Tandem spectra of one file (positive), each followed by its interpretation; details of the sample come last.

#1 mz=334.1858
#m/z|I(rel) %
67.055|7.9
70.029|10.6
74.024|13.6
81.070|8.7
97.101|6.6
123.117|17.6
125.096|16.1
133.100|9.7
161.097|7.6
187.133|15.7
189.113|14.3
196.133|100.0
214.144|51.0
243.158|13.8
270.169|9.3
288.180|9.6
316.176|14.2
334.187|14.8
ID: Likely formula C15H27NO7 ([M+H]+, ion C15H28NO7+). (p = 0.99). RT 2.2 min.
Ranked candidates for C15H27NO7 [M+H]+: 0.06 O=C(O)CNC(=O)CCCCCCCCC(=O)OCC(O)CO (in silico); 0.04 CC(NC(=O)CCCCCCCC(=O)OCC(O)CO)C(=O)O (in silico); 0.90 not listed
Assigned peaks: 334.187: C15H28NO7+ (precursor); 316.176: C15H26NO6+ (loss of H2O); 288.180: C14H26NO5+ (loss of CH2O2); 270.169: C14H24NO4+ (loss of CH2O2 + H2O); 243.158: C13H23O4+ (loss of C2H5NO3); 214.144: C11H20NO3+; 196.133: C11H18NO2+; 189.113: C9H17O4+; 187.133: C10H19O3+; 161.097: C11H13O+; 133.100: C10H13+; 125.096: C8H13O+; 123.117: C9H15+; 97.101: C7H13+; 81.070: C6H9+; 74.024: C2H4NO2+; 70.029: C3H4NO+; 67.055: C5H7+

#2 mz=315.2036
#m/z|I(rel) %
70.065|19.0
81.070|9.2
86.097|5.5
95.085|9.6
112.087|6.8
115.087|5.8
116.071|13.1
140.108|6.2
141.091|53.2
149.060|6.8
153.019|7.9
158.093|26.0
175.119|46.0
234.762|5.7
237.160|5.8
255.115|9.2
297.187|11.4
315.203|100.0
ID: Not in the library, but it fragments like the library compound (CCCC=CC(=O)NC(CCCNC(=N)N)C(=O)O) offset by +44.0262 = +C2H4O. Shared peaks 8, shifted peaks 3. That gives C14H26N4O4 ([M+H]+). Treat the relationship as a lead only. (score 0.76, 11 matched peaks). RT 2.3 min.
Assigned peaks: 315.203: C14H27N4O4+ (precursor); 237.160: C13H21N2O2+ (loss of CH6N2O2); 175.119: C6H15N4O2+; 158.093: C6H12N3O2+; 141.091: C8H13O2+; 116.071: C5H10NO2+; 115.087: C5H11N2O+; 112.087: C5H10N3+; 86.097: C5H12N+; 70.065: C4H8N+

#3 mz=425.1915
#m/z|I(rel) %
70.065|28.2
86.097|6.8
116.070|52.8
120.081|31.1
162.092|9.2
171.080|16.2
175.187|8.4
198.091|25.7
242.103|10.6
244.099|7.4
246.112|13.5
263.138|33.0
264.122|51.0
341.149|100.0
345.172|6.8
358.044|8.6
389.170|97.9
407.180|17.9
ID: Likely formula C20H28N2O8 ([M+H]+, ion C20H29N2O8+). Likely class: Carboxylic acids and derivatives. (p = 0.94). RT 2.4 min.
Ranked candidates for C20H28N2O8 [M+H]+: 0.13 O=C(CNC(Cc1ccccc1)C(=O)N1CCCC1C(=O)O)C(O)C(O)C(O)CO (in silico); 0.04 O=C(O)C1CCCN1C(=O)C(Cc1ccccc1)NCC1(O)OC(CO)C(O)C1O (in silico); 0.83 not listed
Assigned peaks: 407.180: C20H27N2O7+ (loss of H2O); 389.170: C20H25N2O6+ (loss of 2 H2O); 341.149: C19H21N2O4+ (loss of CH8O4); 264.122: C14H18NO4+; 263.138: C14H19N2O3+; 246.112: C14H16NO3+; 242.103: C11H16NO5+; 198.091: C13H12NO+; 171.080: C12H11O+; 162.092: C10H12NO+; 120.081: C8H10N+; 116.070: C5H10NO2+; 86.097: C5H12N+; 70.065: C4H8N+

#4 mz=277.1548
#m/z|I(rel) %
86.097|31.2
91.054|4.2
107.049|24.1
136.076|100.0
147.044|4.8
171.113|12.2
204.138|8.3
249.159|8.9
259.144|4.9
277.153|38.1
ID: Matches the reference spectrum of Cyclo(Tyr-Leu). Formula C15H20N2O3, ion [M+H]+, structure CC(C)CC1NC(=O)C(Cc2ccc(O)cc2)NC1=O. No standard was run, so an isomer is possible. Compound class: Carboxylic acids and derivatives. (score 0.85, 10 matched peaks). RT 2.4 min.
Assigned peaks: 277.153: C15H21N2O3+ (precursor); 249.159: C14H21N2O2+ (loss of CO); 204.138: C13H18NO+ (loss of C2H3NO2); 171.113: C8H15N2O2+; 147.044: C9H7O2+; 136.076: C8H10NO+; 107.049: C7H7O+; 91.054: C7H7+; 86.097: C5H12N+

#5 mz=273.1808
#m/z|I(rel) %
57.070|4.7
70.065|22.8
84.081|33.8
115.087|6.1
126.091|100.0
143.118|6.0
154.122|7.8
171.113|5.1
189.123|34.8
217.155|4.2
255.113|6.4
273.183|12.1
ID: Likely formula C13H24N2O4 ([M+H]+, ion C13H25N2O4+). Likely class: Carboxylic acids and derivatives. (p = 0.96). RT 2.5 min.
Ranked candidates for C13H24N2O4 [M+H]+: 0.15 CCCCC(=O)NC(CCCCNC(C)=O)C(=O)O (in silico); 0.10 2-acetamido-6-(pentanoylamino)hexanoic acid, CCCCC(=O)NCCCCC(NC(C)=O)C(=O)O; 0.03 CC(=O)NCCCCC(NC(=O)CC(C)C)C(=O)O (in silico); 0.72 not listed
Assigned peaks: 273.183: C13H25N2O4+ (precursor); 217.155: C10H21N2O3+ (loss of C3H4O); 189.123: C8H17N2O3+ (loss of C5H8O); 171.113: C8H15N2O2+; 154.122: C9H16NO+; 143.118: C7H15N2O+; 126.091: C7H12NO+; 115.087: C5H11N2O+; 84.081: C5H10N+; 70.065: C4H8N+; 57.070: C4H9+

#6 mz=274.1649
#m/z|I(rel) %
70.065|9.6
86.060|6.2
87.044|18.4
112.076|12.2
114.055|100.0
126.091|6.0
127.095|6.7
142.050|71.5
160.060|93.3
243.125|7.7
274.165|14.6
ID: Likely formula C13H23NO5 ([M+H]+, ion C13H24NO5+). Likely class: Carboxylic acids and derivatives. (p = 0.98). RT 2.5 min.
Ranked candidates for C13H23NO5 [M+H]+: 0.21 CCCCCC(=O)CC(NCCCC(=O)O)C(=O)O (in silico); 0.79 not listed
Assigned peaks: 274.165: C13H24NO5+ (precursor); 160.060: C6H10NO4+; 142.050: C6H8NO3+; 126.091: C7H12NO+; 114.055: C5H8NO2+; 112.076: C6H10NO+; 87.044: C4H7O2+; 86.060: C4H8NO+; 70.065: C4H8N+

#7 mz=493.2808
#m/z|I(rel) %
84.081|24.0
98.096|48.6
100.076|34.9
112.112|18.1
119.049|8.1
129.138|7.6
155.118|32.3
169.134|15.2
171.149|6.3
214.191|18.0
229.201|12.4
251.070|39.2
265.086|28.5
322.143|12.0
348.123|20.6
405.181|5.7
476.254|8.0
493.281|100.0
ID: Likely formula C28H36N4O4 ([M+H]+, ion C28H37N4O4+). (p = 0.99). RT 2.5 min.
Ranked candidates for C28H36N4O4 [M+H]+: 0.26 O=C1C2c3cc(ccc3OC2c2ccc(O)cc2)C2CC(O)=NCCCN1CCCCNCCCN2; 0.17 O=C1CC2NCCCNCCCCN(CCCN1)C(=O)C=Cc1ccc(O)c(c1)Oc1ccc2cc1; 0.05 O=C1CC2NCCCCNCCCN(CCCN1)C(=O)C1c3cc2ccc3OC1c1ccc(O)cc1; 0.04 O=C1CC2NCCCNCCCCN(CCCN1)C(=O)C1c3c(cccc32)OC1c1ccc(O)cc1; 0.48 not listed
Assigned peaks: 493.281: C28H37N4O4+ (precursor); 476.254: C28H34N3O4+ (loss of NH3); 405.181: C24H25N2O4+ (loss of C4H12N2); 348.123: C21H18NO4+; 322.143: C20H20NO3+; 265.086: C17H13O3+; 251.070: C16H11O3+; 214.191: C11H24N3O+; 171.149: C9H19N2O+; 169.134: C9H17N2O+; 155.118: C8H15N2O+; 129.138: C7H17N2+; 119.049: C8H7O+; 112.112: C7H14N+; 100.076: C5H10NO+; 98.096: C6H12N+; 84.081: C5H10N+

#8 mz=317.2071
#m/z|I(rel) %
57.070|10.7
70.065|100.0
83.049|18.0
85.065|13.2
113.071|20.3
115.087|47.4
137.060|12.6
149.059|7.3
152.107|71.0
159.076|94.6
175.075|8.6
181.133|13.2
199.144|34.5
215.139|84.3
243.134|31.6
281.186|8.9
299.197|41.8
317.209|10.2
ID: Likely formula C15H28N2O5 ([M+H]+, ion C15H29N2O5+). (p = 0.96). RT 2.6 min.
Assigned peaks: 317.209: C15H29N2O5+ (precursor); 299.197: C15H27N2O4+ (loss of H2O); 281.186: C15H25N2O3+ (loss of 2 H2O); 243.134: C11H19N2O4+ (loss of C4H10O); 215.139: C10H19N2O3+; 199.144: C10H19N2O2+; 181.133: C10H17N2O+; 159.076: C6H11N2O3+; 152.107: C9H14NO+; 149.059: C9H9O2+; 137.060: C8H9O2+; 115.087: C5H11N2O+; 113.071: C5H9N2O+; 85.065: C5H9O+; 83.049: C5H7O+; 70.065: C4H8N+; 57.070: C4H9+

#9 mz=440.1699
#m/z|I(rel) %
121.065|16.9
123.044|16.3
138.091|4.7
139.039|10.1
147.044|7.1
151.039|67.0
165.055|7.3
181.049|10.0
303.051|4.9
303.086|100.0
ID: Ion formula C24H26NO7+; adduct and structure open. (p = 0.98). RT 2.6 min.
Assigned peaks: 303.086: C16H15O6+; 181.049: C9H9O4+; 165.055: C9H9O3+; 151.039: C8H7O3+; 147.044: C9H7O2+; 139.039: C7H7O3+; 138.091: C8H12NO+; 123.044: C7H7O2+; 121.065: C8H9O+

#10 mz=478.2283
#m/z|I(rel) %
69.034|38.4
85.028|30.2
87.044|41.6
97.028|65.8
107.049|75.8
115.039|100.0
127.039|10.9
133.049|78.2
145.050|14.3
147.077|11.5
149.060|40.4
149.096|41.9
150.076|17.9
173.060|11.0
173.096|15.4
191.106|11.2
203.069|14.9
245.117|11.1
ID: Ion formula C21H36NO11+; adduct and structure open. Likely class: Fatty Acyls. (p = 1.00). RT 2.6 min.
Assigned peaks: 245.117: C15H17O3+; 203.069: C12H11O3+; 191.106: C12H15O2+; 173.096: C12H13O+; 173.060: C11H9O2+; 150.076: C5H12NO4+; 149.096: C10H13O+; 149.060: C9H9O2+; 145.050: C6H9O4+; 133.049: C5H9O4+; 127.039: C6H7O3+; 115.039: C5H7O3+; 107.049: C7H7O+; 97.028: C5H5O2+; 87.044: C4H7O2+; 85.028: C4H5O2+; 69.034: C4H5O+

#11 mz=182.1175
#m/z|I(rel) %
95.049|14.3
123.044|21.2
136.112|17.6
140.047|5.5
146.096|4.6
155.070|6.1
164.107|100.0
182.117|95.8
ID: Likely formula C10H15NO2 ([M+H]+, ion C10H16NO2+). (p = 0.86). RT 2.7 min.
Assigned peaks: 182.117: C10H16NO2+ (precursor); 164.107: C10H14NO+ (loss of H2O); 146.096: C10H12N+ (loss of 2 H2O); 136.112: C9H14N+ (loss of CH2O2); 123.044: C7H7O2+ (loss of C3H9N); 95.049: C6H7O+ (loss of C4H9NO)

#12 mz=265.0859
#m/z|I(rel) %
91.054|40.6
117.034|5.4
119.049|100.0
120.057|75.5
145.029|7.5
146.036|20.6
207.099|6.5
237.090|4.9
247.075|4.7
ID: Ion formula C17H13O3+; adduct and structure open. (p = 0.98). RT 2.7 min.
Assigned peaks: 247.075: C17H11O2+ (loss of H2O); 237.090: C16H13O2+ (loss of CO); 146.036: C9H6O2+•; 145.029: C9H5O2+; 120.057: C8H8O+•; 119.049: C8H7O+; 117.034: C8H5O+; 91.054: C7H7+

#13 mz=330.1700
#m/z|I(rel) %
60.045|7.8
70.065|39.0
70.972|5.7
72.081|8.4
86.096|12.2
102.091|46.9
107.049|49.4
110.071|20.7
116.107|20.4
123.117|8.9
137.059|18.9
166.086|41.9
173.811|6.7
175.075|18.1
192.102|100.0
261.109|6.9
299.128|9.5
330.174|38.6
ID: Ion formula C19H24NO4+; adduct and structure open. Likely class: Isoquinolines and derivatives. (p = 1.00). RT 2.7 min.
Assigned peaks: 330.174: C19H24NO4+ (precursor); 299.128: C18H19O4+ (loss of CH5N); 192.102: C11H14NO2+; 175.075: C11H11O2+; 166.086: C9H12NO2+; 137.059: C8H9O2+; 123.117: C9H15+; 116.107: C6H14NO+; 107.049: C7H7O+; 102.091: C5H12NO+; 86.096: C5H12N+; 72.081: C4H10N+; 70.065: C4H8N+; 60.045: C2H6NO+

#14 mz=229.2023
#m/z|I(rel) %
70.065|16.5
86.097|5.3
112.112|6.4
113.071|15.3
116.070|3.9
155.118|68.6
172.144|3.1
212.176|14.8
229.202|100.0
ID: Likely formula C11H24N4O ([M+H]+, ion C11H25N4O+). (p = 0.92). RT 2.7 min.
Ranked candidates for C11H24N4O [M+H]+: 0.15 NCCCNCCCCN1CCCNC1=O (in silico); 0.03 N-(3-aminopropyl)-N'-(3-isocyanatopropyl)butane-1,4-diamine, NCCCNCCCCNCCCN=C=O; 0.82 not listed
Assigned peaks: 229.202: C11H25N4O+ (precursor); 212.176: C11H22N3O+ (loss of NH3); 172.144: C8H18N3O+ (loss of C3H7N); 155.118: C8H15N2O+ (loss of C3H10N2); 113.071: C5H9N2O+; 112.112: C7H14N+; 86.097: C5H12N+; 70.065: C4H8N+

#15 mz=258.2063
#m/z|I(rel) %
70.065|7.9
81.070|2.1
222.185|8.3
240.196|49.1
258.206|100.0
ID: Likely formula C14H27NO3 ([M+H]+, ion C14H28NO3+). (p = 0.93). RT 2.7 min.
Ranked candidates for C14H27NO3 [M+H]+: 0.21 CC1NC(CCCCCCCC(=O)O)CCC1O; 0.79 not listed
Assigned peaks: 258.206: C14H28NO3+ (precursor); 240.196: C14H26NO2+ (loss of H2O); 222.185: C14H24NO+ (loss of 2 H2O); 81.070: C6H9+; 70.065: C4H8N+

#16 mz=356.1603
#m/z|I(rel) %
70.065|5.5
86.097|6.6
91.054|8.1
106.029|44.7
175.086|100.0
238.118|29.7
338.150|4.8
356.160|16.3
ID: Likely formula C19H21N3O4 ([M+H]+, ion C19H22N3O4+). (p = 0.95). RT 2.7 min.
Assigned peaks: 356.160: C19H22N3O4+ (precursor); 338.150: C19H20N3O3+ (loss of H2O); 238.118: C11H16N3O3+; 175.086: C10H11N2O+; 106.029: C6H4NO+; 91.054: C7H7+; 86.097: C5H12N+; 70.065: C4H8N+

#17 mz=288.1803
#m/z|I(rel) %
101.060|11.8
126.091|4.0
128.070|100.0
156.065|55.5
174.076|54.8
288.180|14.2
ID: Likely formula C14H25NO5 ([M+H]+, ion C14H26NO5+). Likely class: Carboxylic acids and derivatives. (p = 0.90). RT 2.7 min.
Assigned peaks: 288.180: C14H26NO5+ (precursor); 174.076: C7H12NO4+; 156.065: C7H10NO3+; 128.070: C6H10NO2+; 126.091: C7H12NO+; 101.060: C5H9O2+

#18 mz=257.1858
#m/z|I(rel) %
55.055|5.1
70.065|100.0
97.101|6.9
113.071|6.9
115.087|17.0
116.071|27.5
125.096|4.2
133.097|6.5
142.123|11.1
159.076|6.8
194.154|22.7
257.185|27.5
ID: Ion formula C13H25N2O3+; adduct and structure open. Likely class: Carboxylic acids and derivatives. (p = 1.00). RT 2.8 min.
Assigned peaks: 257.185: C13H25N2O3+ (precursor); 194.154: C12H20NO+ (loss of CH5NO2); 159.076: C6H11N2O3+ (loss of C7H14); 142.123: C8H16NO+; 133.097: C5H13N2O2+; 125.096: C8H13O+; 116.071: C5H10NO2+; 115.087: C5H11N2O+; 113.071: C5H9N2O+; 97.101: C7H13+; 70.065: C4H8N+; 55.055: C4H7+

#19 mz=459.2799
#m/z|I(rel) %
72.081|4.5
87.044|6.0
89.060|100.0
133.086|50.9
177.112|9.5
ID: decaethylene glycol, OCCOCCOCCOCCOCCOCCOCCOCCOCCOCCO; C20H42O11, [M+H]+. No standard was run. Likely class: Organooxygen compounds. (p = 0.90). RT 2.8 min.
Ranked candidates for C20H42O11 [M+H]+: 0.90 decaethylene glycol, OCCOCCOCCOCCOCCOCCOCCOCCOCCOCCO; 0.10 not listed
Assigned peaks: 177.112: C8H17O4+ (piece *CCOCCOCCOCCO); 133.086: C6H13O3+ (piece *CCOCCOCCO); 89.060: C4H9O2+ (piece *CCOCCO); 87.044: C4H7O2+

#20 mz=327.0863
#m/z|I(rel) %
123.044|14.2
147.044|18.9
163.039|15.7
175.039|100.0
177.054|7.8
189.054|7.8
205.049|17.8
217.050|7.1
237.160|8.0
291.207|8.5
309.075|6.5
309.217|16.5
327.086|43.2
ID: Ion formula C18H15O6+; adduct and structure open. Likely class: Flavonoids. (p = 1.00). RT 2.8 min.
Assigned peaks: 327.086: C18H15O6+ (precursor); 309.075: C18H13O5+ (loss of H2O); 217.050: C12H9O4+; 205.049: C11H9O4+; 189.054: C11H9O3+; 177.054: C10H9O3+; 175.039: C10H7O3+; 163.039: C9H7O3+; 147.044: C9H7O2+; 123.044: C7H7O2+

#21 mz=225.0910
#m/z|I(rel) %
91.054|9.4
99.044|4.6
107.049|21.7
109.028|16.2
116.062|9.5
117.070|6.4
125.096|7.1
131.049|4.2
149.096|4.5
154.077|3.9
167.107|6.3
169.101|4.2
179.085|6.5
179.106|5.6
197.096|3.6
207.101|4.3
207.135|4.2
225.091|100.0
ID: Ion formula C15H13O2+; adduct and structure open. (p = 1.00). RT 2.9 min.
Assigned peaks: 225.091: C15H13O2+ (precursor); 197.096: C14H13O+ (loss of CO); 179.085: C14H11+ (loss of CH2O2); 169.101: C13H13+ (loss of C2O2); 154.077: C12H10+•; 131.049: C9H7O+ (loss of C6H6O); 117.070: C9H9+; 116.062: C9H8+•; 109.028: C6H5O2+; 107.049: C7H7O+; 99.044: C5H7O2+; 91.054: C7H7+

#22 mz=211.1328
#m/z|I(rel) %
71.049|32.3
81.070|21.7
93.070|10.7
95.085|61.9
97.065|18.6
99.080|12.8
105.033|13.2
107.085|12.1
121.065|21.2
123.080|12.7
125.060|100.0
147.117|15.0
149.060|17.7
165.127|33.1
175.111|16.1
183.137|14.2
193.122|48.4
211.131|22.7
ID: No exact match. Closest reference: 2-(6-hydroxy-6-methyloctyl)-2H-furan-5-one, CCC(C)(O)CCCCCC1C=CC(=O)O1 ([M+H-H2O]+ 209.1536), shifted by +1.9793 (+O -CH2). 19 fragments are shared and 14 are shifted. That gives C12H19O3+. The link is tentative. RT 2.9 min.
Assigned peaks: 211.131: C12H19O3+ (precursor); 193.122: C12H17O2+ (loss of H2O); 175.111: C12H15O+ (loss of 2 H2O); 165.127: C11H17O+ (loss of CH2O2); 147.117: C11H15+ (loss of CH2O2 + H2O); 125.060: C7H9O2+ (loss of C5H10O); 123.080: C8H11O+ (loss of C4H8O2); 121.065: C8H9O+ (loss of C4H10O2); 107.085: C8H11+; 99.080: C6H11O+; 97.065: C6H9O+; 95.085: C7H11+; 93.070: C7H9+; 81.070: C6H9+; 71.049: C4H7O+

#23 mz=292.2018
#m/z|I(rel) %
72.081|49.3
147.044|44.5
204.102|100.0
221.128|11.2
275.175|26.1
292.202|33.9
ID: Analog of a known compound (NCCCCNCCCNC(=O)C=Cc1ccccc1); mass difference +15.9949, +O. 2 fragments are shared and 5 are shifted. So [M+H]+ of C16H25N3O2. Likely change: an extra oxygen (hydroxylated or oxidized form). The link is tentative. RT 3.0 min.
Assigned peaks: 292.202: C16H26N3O2+ (precursor); 275.175: C16H23N2O2+ (loss of NH3); 221.128: C12H17N2O2+ (loss of C4H9N); 204.102: C12H14NO2+ (loss of C4H12N2); 147.044: C9H7O2+; 72.081: C4H10N+

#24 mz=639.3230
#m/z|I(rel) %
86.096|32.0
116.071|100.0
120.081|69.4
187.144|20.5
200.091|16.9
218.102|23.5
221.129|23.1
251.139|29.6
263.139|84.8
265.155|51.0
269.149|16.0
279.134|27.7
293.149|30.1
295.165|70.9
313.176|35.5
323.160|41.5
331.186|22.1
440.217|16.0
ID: Likely formula C30H46N4O11 ([M+H]+, ion C30H47N4O11+). Likely class: Carboxylic acids and derivatives. (p = 0.96). RT 3.0 min.
Ranked candidates for C30H46N4O11 [M+H]+: 0.18 CC(C)CC(NC(=O)C(NCC(=O)C(O)C(O)C(O)CO)C(C)O)C(=O)NC(Cc1ccccc1)C(=O)N1CCCC1C(=O)O (in silico); 0.82 not listed
Assigned peaks: 440.217: C21H32N2O8+•; 331.186: C15H27N2O6+; 323.160: C16H23N2O5+; 313.176: C15H25N2O5+; 295.165: C15H23N2O4+; 293.149: C15H21N2O4+; 279.134: C14H19N2O4+; 269.149: C13H21N2O4+; 265.155: C14H21N2O3+; 263.139: C14H19N2O3+; 251.139: C13H19N2O3+; 221.129: C12H17N2O2+; 218.102: C9H16NO5+; 200.091: C9H14NO4+; 187.144: C9H19N2O2+; 120.081: C8H10N+; 116.071: C5H10NO2+; 86.096: C5H12N+

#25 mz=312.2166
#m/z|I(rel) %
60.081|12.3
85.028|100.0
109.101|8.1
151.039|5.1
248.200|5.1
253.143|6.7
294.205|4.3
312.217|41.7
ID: [M+H]+ of CAR 10:2, C17H29NO4 (rule-based lipid annotation). RT 3.1 min.
Assigned peaks: 312.217: C17H30NO4+ (precursor); 253.143: C14H21O4+ (loss of C3H9N); 248.200: C16H26NO+ (loss of CH2O2 + H2O); 151.039: C8H7O3+; 109.101: C8H13+; 85.028: C4H5O2+; 60.081: C3H10N+

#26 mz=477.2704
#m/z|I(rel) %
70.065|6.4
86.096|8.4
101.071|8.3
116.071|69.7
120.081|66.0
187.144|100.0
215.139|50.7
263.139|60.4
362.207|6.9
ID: Likely formula C24H36N4O6 ([M+H]+, ion C24H37N4O6+). Likely class: Polypeptides. (p = 1.00). RT 3.1 min.
Ranked candidates for C24H36N4O6 [M+H]+: 0.19 CCC(C)C(NC(=O)C(N)C(C)O)C(=O)NC(Cc1ccccc1)C(=O)N1CCCC1C(=O)O (in silico); 0.03 CC(C)CC(NC(=O)C(N)C(C)O)C(=O)NC(Cc1ccccc1)C(=O)N1CCCC1C(=O)O (in silico); 0.78 not listed
Assigned peaks: 362.207: C19H28N3O4+; 263.139: C14H19N2O3+; 215.139: C10H19N2O3+; 187.144: C9H19N2O2+; 120.081: C8H10N+; 116.071: C5H10NO2+; 101.071: C4H9N2O+; 86.096: C5H12N+; 70.065: C4H8N+

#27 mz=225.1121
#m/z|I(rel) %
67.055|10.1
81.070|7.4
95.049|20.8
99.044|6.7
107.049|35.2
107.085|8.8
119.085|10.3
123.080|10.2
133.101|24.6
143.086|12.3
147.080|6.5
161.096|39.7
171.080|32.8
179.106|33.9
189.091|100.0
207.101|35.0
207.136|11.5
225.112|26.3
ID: Likely formula C12H16O4 ([M+H]+, ion C12H17O4+). (p = 0.81). RT 3.2 min.
Assigned peaks: 225.112: C12H17O4+ (precursor); 207.101: C12H15O3+ (loss of H2O); 189.091: C12H13O2+ (loss of 2 H2O); 179.106: C11H15O2+ (loss of CH2O2); 171.080: C12H11O+ (loss of 3 H2O); 161.096: C11H13O+ (loss of CH2O2 + H2O); 147.080: C10H11O+ (loss of C2H6O3); 143.086: C11H11+ (loss of CH6O4); 133.101: C10H13+ (loss of C2H4O4); 123.080: C8H11O+; 119.085: C9H11+; 107.085: C8H11+; 107.049: C7H7O+; 99.044: C5H7O2+; 95.049: C6H7O+; 81.070: C6H9+; 67.055: C5H7+

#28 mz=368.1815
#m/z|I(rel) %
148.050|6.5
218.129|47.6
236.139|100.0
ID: Likely formula C17H25N3O6 ([M+H]+, ion C17H26N3O6+). Likely class: Pyrimidine nucleosides. (p = 0.92). RT 3.2 min.
Ranked candidates for C17H25N3O6 [M+H]+: 0.15 CCCCCC(O)c1cnc2ccn(C3OC(CO)C(O)C3O)c(=O)n12 (in silico); 0.85 not listed
Assigned peaks: 236.139: C12H18N3O2+; 218.129: C12H16N3O+; 148.050: C7H6N3O+

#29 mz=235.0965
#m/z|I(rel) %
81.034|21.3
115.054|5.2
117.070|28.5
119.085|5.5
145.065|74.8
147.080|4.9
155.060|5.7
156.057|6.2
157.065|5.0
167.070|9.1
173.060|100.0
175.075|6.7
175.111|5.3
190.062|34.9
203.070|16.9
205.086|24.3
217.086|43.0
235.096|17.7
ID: Ion formula C13H15O4+; adduct and structure open. (p = 1.00). RT 3.2 min.
Assigned peaks: 235.096: C13H15O4+ (precursor); 217.086: C13H13O3+ (loss of H2O); 205.086: C12H13O3+ (loss of CH2O); 203.070: C12H11O3+ (loss of CH4O); 190.062: C11H10O3+•; 175.075: C11H11O2+ (loss of C2H4O2); 173.060: C11H9O2+ (loss of C2H6O2); 167.070: C9H11O3+ (loss of C4H4O); 157.065: C11H9O+ (loss of C2H6O3); 147.080: C10H11O+ (loss of C3H4O3); 145.065: C10H9O+ (loss of C3H6O3); 119.085: C9H11+; 117.070: C9H9+; 115.054: C9H7+; 81.034: C5H5O+

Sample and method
Source given for the study: environmental samples
Instrument: Q Exactive
Method: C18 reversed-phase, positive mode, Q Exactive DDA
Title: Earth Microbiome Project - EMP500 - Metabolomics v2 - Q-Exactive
